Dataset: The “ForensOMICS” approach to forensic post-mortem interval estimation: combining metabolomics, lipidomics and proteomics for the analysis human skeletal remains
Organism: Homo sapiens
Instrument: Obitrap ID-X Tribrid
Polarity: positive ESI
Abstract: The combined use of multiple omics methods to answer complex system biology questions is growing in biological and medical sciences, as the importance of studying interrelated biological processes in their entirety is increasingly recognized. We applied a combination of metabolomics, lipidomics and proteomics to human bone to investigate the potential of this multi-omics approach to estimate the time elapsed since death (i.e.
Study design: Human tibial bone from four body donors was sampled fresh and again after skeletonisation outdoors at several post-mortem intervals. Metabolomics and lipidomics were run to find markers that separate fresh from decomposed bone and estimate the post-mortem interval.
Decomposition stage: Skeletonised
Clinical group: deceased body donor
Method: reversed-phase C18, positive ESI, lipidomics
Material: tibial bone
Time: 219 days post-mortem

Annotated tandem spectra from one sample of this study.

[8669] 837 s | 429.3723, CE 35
High (33-100%): 165.0907 [C10H13O2+] 429.3729 [precursor] | Mid (8-33%): 149.0957 [C10H13O+] 163.1113 [C11H15O+] 177.0907 [C11H13O2+] 191.1060 [C12H15O2+] 205.1220 [C13H17O2+] | Low (0-8%): 71.0853 [C5H11+] 85.1009 [C6H13+] 137.0957 [C9H13O+] 219.1379 [C14H19O2+]
Result: Ion formula C29H49O2+; adduct and structure open. Class: Prenol lipids. Confidence 0.98.

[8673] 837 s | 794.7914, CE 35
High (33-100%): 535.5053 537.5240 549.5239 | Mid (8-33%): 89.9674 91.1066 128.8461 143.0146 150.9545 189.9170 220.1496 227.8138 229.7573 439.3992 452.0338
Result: No annotation.

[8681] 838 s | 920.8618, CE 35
High (33-100%): 605.5499 [C39H73O4+] 619.5652 [C40H75O4+] 621.5800 [C40H77O4+] 633.5800 [C41H77O4+] 647.5957 [C42H79O4+] | Mid (8-33%): 95.0852 [C7H11+] 109.1009 [C8H13+] 133.0856 177.1118 263.1487 [C12H23O6+] 313.3098 [C20H41O2+] 476.2375 535.4740 563.5031 [C36H67O4+] 577.5157 [C37H69O4+] 591.5336 [C38H71O4+] 593.5488 [C38H73O4+] 607.5639 [C39H75O4+] 635.5966 [C41H79O4+] 649.6104 [C42H81O4+] 661.6107 [C43H81O4+] 903.6548 920.8646 [precursor] | Low (0-8%): 97.1009 [C7H13+] 106.1271 107.0849 [C8H11+] 111.1164 [C8H15+] 123.1160 [C9H15+] 135.1167 [C10H15+] 208.7607 331.6732 623.5244 [C38H71O6+]
Result: Lipid: TG 55:1 (C58H110O6, [M+NH4]+). Only the total of carbons and double bonds is known.

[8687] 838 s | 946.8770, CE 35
High (33-100%): 647.5956 [C42H79O4+] 673.6119 [C44H81O4+] | Mid (8-33%): 95.0852 [C7H11+] 97.1009 [C7H13+] 109.1007 [C8H13+] 111.1164 [C8H15+] 121.1006 [C9H13+] 124.0809 133.0856 135.1159 [C10H15+] 177.1116 230.0435 330.3181 527.5376 [C34H71O3+] 563.5024 [C36H67O4+] 577.5168 [C37H69O4+] 591.5328 [C38H71O4+] 603.5347 [C39H71O4+] 619.5651 [C40H75O4+] 631.5632 [C41H75O4+] 633.5803 [C41H77O4+] 653.4293 659.5959 [C43H79O4+] 661.6117 [C43H81O4+] 675.6279 [C44H83O4+] 920.0314 | Low (0-8%): 97.9497
Result: [M+NH4]+ of TG 57:2, C60H112O6 (rule-based lipid annotation). Sum composition; the individual chains are not resolved.

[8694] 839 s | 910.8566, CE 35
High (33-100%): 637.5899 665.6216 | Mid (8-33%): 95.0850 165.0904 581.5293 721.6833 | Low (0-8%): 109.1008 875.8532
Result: Unassigned.

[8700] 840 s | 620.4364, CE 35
High (33-100%): 89.0594 [C4H9O2+] 133.0856 277.2155 [C18H29O2+] 603.4083 [C32H59O10+ loss of NH3] 620.4371 [precursor] | Mid (8-33%): 208.7923 227.2009 [C14H27O2+] 265.2383 314.8595 411.9322 596.0569
Result: Ion formula C32H62NO10+; adduct and structure open. Confidence 0.97.

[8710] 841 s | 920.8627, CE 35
High (33-100%): 133.0858 605.5491 [C39H73O4+] 619.5655 [C40H75O4+] 621.5805 [C40H77O4+] 633.5808 [C41H77O4+] 647.5957 [C42H79O4+] 649.6122 [C42H81O4+] 661.6122 [C43H81O4+] | Mid (8-33%): 95.0852 [C7H11+] 97.1010 [C7H13+] 117.0904 [C6H13O2+] 121.1010 [C9H13+] 177.1116 194.8670 199.8814 221.1382 231.9864 282.0545 480.2519 549.4904 563.5011 [C36H67O4+] 577.5196 [C37H69O4+] 582.1751 591.5312 [C38H71O4+] 593.5502 [C38H73O4+] 607.5657 [C39H75O4+] 635.5981 797.5721 903.6605 920.8658 [precursor] | Low (0-8%): 109.1006 [C8H13+] 121.0290 [C7H5O2+] 130.8888 144.8768
Result: Lipid: TG 55:1 (C58H110O6, [M+NH4]+).

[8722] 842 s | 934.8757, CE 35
High (33-100%): 619.5648 [C40H75O4+] 635.5954 [C41H79O4+] 647.5974 [C42H79O4+] 934.8889 | Mid (8-33%): 95.0852 [C7H11+] 152.0112 165.0908 [C10H13O2+] 173.1463 492.9080 607.5616 614.2274 667.9118 786.4327 887.2315 | Low (0-8%): 109.1011 [C8H13+]
Result: [M+NH4]+ of TG 56:1, C59H112O6 (rule-based lipid annotation). Only the total of carbons and double bonds is known.

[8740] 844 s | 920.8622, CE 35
High (33-100%): 95.0852 [C7H11+] 133.0854 577.5181 [C37H69O4+] 605.5492 [C39H73O4+] 619.5651 [C40H75O4+] 621.5811 [C40H77O4+] 633.5800 [C41H77O4+] 647.5967 [C42H79O4+] 649.6123 [C42H81O4+] 661.6124 [C43H81O4+] | Mid (8-33%): 97.1010 [C7H13+] 109.1008 [C8H13+] 121.1010 [C9H13+] 123.1166 [C9H15+] 136.1534 146.1680 158.1879 175.8866 177.1114 240.7479 256.0642 313.3087 [C20H41O2+] 329.0914 472.2751 472.7389 549.4867 [C35H65O4+] 591.5309 [C38H71O4+] 607.5635 [C39H75O4+] 675.6216 721.0964 903.6633 | Low (0-8%): 94.0175
Result: Lipid: TG 55:1 (C58H110O6, [M+NH4]+). Sum composition; the individual chains are not resolved.

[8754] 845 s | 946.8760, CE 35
High (33-100%): 95.0852 [C7H11+] 577.5159 [C37H69O4+] 603.5360 647.5964 [C42H79O4+] 673.6119 [C44H81O4+] 675.6267 [C44H83O4+] | Mid (8-33%): 97.1008 [C7H13+] 109.1009 [C8H13+] 121.1011 [C9H13+] 133.0854 149.1319 [C11H17+] 158.9501 161.1864 223.8215 253.7353 309.1278 327.3002 575.5043 639.7139 661.6107 [C43H81O4+] 865.7321 866.7663
Result: [M+NH4]+ of TG 57:2, C60H112O6 (rule-based lipid annotation). Only the total of carbons and double bonds is known.

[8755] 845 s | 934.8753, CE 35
High (33-100%): 619.5644 [C40H75O4+] 635.5941 [C41H79O4+] | Mid (8-33%): 95.0851 [C7H11+] 102.9823 106.8491 109.1006 [C8H13+] 114.9546 206.0897 215.8723 393.3507 [C29H45+] 402.4774 591.5320 [C38H71O4+] 601.7064 633.5804 [C41H77O4+] 647.6003 661.6142 856.9692 911.4310 934.8881 [precursor]
Result: Lipid: TG 56:1 (C59H112O6, [M+NH4]+).

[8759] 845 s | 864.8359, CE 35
High (33-100%): 133.0854 565.5543 [C37H73O3+] 591.5705 [C39H75O3+] | Mid (8-33%): 177.1120 274.0087 537.5233 [C35H69O3+] 676.8586 679.4103 728.8343 734.8477
Result: Tentative composition C55H110NO5+.

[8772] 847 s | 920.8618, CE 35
High (33-100%): 95.0852 [C7H11+] 133.0855 577.5173 [C37H69O4+] 605.5494 [C39H73O4+] 619.5646 [C40H75O4+] 621.5808 [C40H77O4+] 647.5952 [C42H79O4+] 649.6115 [C42H81O4+] | Mid (8-33%): 94.0744 95.1163 97.1009 [C7H13+] 108.9453 109.1006 [C8H13+] 203.1307 [C13H17NO+•] 249.1991 266.9883 313.3098 [C20H41O2+] 420.2218 498.1114 535.4713 [C34H63O4+] 549.4885 766.7917 [C54H102O+•] 903.6591
Result: Likely formula C58H110O6 ([M+NH4]+, ion C58H114NO6+). Class: Glycerolipids. Confidence 1.00.

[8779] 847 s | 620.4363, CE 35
High (33-100%): 89.0595 [C4H9O2+] 133.0856 177.1122 [C8H17O4+] 227.1998 [C14H27O2+] 277.2155 [C18H29O2+] 603.4078 [C32H59O10+ loss of NH3] 620.4379 [precursor] | Mid (8-33%): 79.1042 139.9208 145.8743 148.0832 198.0423 233.1900 [C16H25O+] 297.1221 345.0037 356.1887 429.1503 528.4420
Result: Likely formula C32H58O10 ([M+NH4]+, ion C32H62NO10+). Confidence 0.92.
Possible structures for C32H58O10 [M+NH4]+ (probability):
  Igepal CA, CC(C)(C)CC(C)(C)c1ccc(OCCOCCOCCOCCOCCOCCOCCOCCOCCO)cc1, p=28%
  CCCCCCCCc1ccc(OCCOCCOCCOCCOCCOCCOCCOCCOCCO)cc1, p=17%
  CCCCCCCCc1ccccc1OCCOCCOCCOCCOCCOCCOCCOCCOCCO, p=3%
  not listed, p=52%

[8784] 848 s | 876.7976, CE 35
High (33-100%): 133.0854 165.0906 [C10H13O2+] 577.5176 [C37H69O4+] 603.5334 [C39H71O4+] 605.5513 | Mid (8-33%): 95.0674 95.0853 [C7H11+] 97.1009 [C7H13+] 107.8683 109.9736 135.0888 159.8491 214.2526 [C14H32N+] 302.9931 313.3075 383.1159 418.3823 508.8599 519.0228 566.4958 859.6248
Result: Tentative composition C55H106NO6+.

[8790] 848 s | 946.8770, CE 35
High (33-100%): 95.0853 [C7H11+] 551.5094 575.5016 [C37H67O4+] 603.5323 [C39H71O4+] 647.5955 [C42H79O4+] 673.6099 [C44H81O4+] 675.6266 [C44H83O4+] 690.7139 | Mid (8-33%): 97.1008 [C7H13+] 109.1007 [C8H13+] 113.8551 190.7950 456.1989 510.8810 583.0280 600.0254 633.5802 [C41H77O4+] 649.6153
Result: [M+NH4]+ of TG 57:2, C60H112O6 (rule-based lipid annotation). Only the total of carbons and double bonds is known.

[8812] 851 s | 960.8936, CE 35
High (33-100%): 165.0905 [C10H13O2+] 577.5192 [C37H69O4+] 661.6121 [C43H81O4+] 687.6271 [C45H83O4+] | Mid (8-33%): 99.9910 101.8494 109.0064 112.1396 148.8807 207.0543 228.7670 296.0331 354.8868 358.7484 419.3168 563.5035 [C36H67O4+] 943.8001
Result: Ion formula C61H118NO6+; adduct and structure open. Class: Glycerolipids. Confidence 1.00.

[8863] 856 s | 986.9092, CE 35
High (33-100%): 687.6284 [C45H83O4+] | Mid (8-33%): 97.8776 109.1006 [C8H13+] 190.9356 203.0069 257.2995 347.9134 434.9753 463.7036 489.0038 492.9817 575.5034 [C37H67O4+] 603.5359 657.4475 660.1733 689.6428 [C45H85O4+] 713.6429 [C47H85O4+] 715.6557 [C47H87O4+]
Result: Lipid: TG 60:3 (C63H116O6, [M+NH4]+). Only the total of carbons and double bonds is known.
